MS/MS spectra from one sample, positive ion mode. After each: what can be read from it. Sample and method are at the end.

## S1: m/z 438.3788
+++, > 40 %: [133.0860 89.0598]
++, 10–40 %: [421.3529 [C23H49O6+ (loss of NH3)] 239.1488 [C10H23O6+] 177.1124 85.1013 [C6H13+] 71.0858 [C5H11+] 57.0704 [C4H9+]]
+, ≤ 10 %: [80.9480]
Call: Likely formula C23H48O6 ([M+NH4]+, ion C23H52NO6+). Likely class: Organooxygen compounds. Observed at 5.2 min.
Candidates for C23H48O6 [M+NH4]+, with the chance of each: 0.30 2-[2-[2-[2-(2-tridecoxyethoxy)ethoxy]ethoxy]ethoxy]ethanol, CCCCCCCCCCCCCOCCOCCOCCOCCOCCO; 0.07 CCCCCCCCCCCC(C)OCCOCCOCCOCCOCCO (in silico); 0.63 not listed

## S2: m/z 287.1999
+++, > 40 %: [287.2000 [C19H27O2+ precursor] 191.1431 [C13H19O+ (loss of C6H8O)]]
++, 10–40 %: [181.1221 [C11H17O2+] 135.1169 [C10H15+] 123.0804 [C8H11O+] 95.0856 [C7H11+]]
+, ≤ 10 %: [268.2990 217.1220 [C14H17O2+ (loss of C5H10)] 205.1592 [C14H21O+ (loss of C5H6O)] 173.1324 [C13H17+] 163.1116 [C11H15O+] 161.1320 [C12H17+] 159.1167 [C12H15+] 157.1012 [C12H13+] 149.0962 [C10H13O+] 145.1013 [C11H13+] 135.0802 [C9H11O+] 121.1013 [C9H13+] 121.0646 [C8H9O+] 119.0858 [C9H11+] 107.0856 [C8H11+] 95.0490 [C6H7O+] 93.0698 [C7H9+] 81.0699 [C6H9+] 80.9480 69.0702 [C5H9+]]
Call: The ion is C19H27O2+. May be an in-source fragment. Observed at 5.1 min.

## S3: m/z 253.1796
+++, > 40 %: [179.1430 [C12H19O+ (loss of C3H6O2)]]
++, 10–40 %: [87.0442 [C4H7O2+]]
+, ≤ 10 %: [253.1795 [C15H25O3+ precursor] 224.1072 193.1585 [C13H21O+ (loss of C2H4O2)] 95.0859 [C7H11+] 69.0703 [C5H9+]]
Call: Likely formula C15H24O3 ([M+H]+, ion C15H25O3+). Observed at 5.0 min.
Candidates for C15H24O3 [M+H]+, with the chance of each: 0.15 methyl 3-(5-heptylfuran-2-yl)propanoate, CCCCCCCc1ccc(CCC(=O)OC)o1; 0.13 methyl 3-(3,4-dimethyl-5-pentylfuran-2-yl)propanoate, CCCCCc1oc(CCC(=O)OC)c(C)c1C; 0.05 CCC(=O)OCC12COC(C)C(C1)C(C)=CC2C; 0.67 not listed

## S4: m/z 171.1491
+++, > 40 %: [171.1492 [C9H19N2O+ precursor] 130.0611 89.0710 [C3H9N2O+ (loss of C6H10)] 72.0447 [C3H6NO+ (loss of C6H13N)]]
++, 10–40 %: [100.1119 [C6H14N+ (loss of C3H5NO)] 83.0857 [C6H11+ (loss of C3H8N2O)]]
+, ≤ 10 %: [148.9435 69.0701 [C5H9+] 59.0607 [C2H7N2+] 55.0548 [C4H7+]]
Call: Likely formula C9H18N2O ([M+H]+, ion C9H19N2O+). Observed at 5.2 min.

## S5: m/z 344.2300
+++, > 40 %: [133.0860 [C6H13O3+ (*CCOCCOCCO)] 89.0597 [C4H9O2+ (*CCOCCO)]]
++, 10–40 %: [327.2009 [C14H31O8+ (loss of NH3)] 177.1125 [C8H17O4+ (*CCOCCOCCOCCO)]]
+, ≤ 10 %: [95.0855 [C7H11+] 81.0699 [C6H9+] 80.9480]
Call: [M+NH4]+ of C14H30O8: heptaethylene glycol, OCCOCCOCCOCCOCCOCCOCCO. Likely class: Organooxygen compounds. Observed at 5.1 min.
Candidates for C14H30O8 [M+NH4]+, with the chance of each: 0.93 heptaethylene glycol, OCCOCCOCCOCCOCCOCCOCCO; 0.07 not listed

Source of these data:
Source given for the study: environmental samples
Instrument: Q Exactive
Preparation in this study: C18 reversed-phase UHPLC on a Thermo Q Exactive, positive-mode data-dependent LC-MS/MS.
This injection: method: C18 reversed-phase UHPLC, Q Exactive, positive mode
Data set: EMP 500 Metabolomics
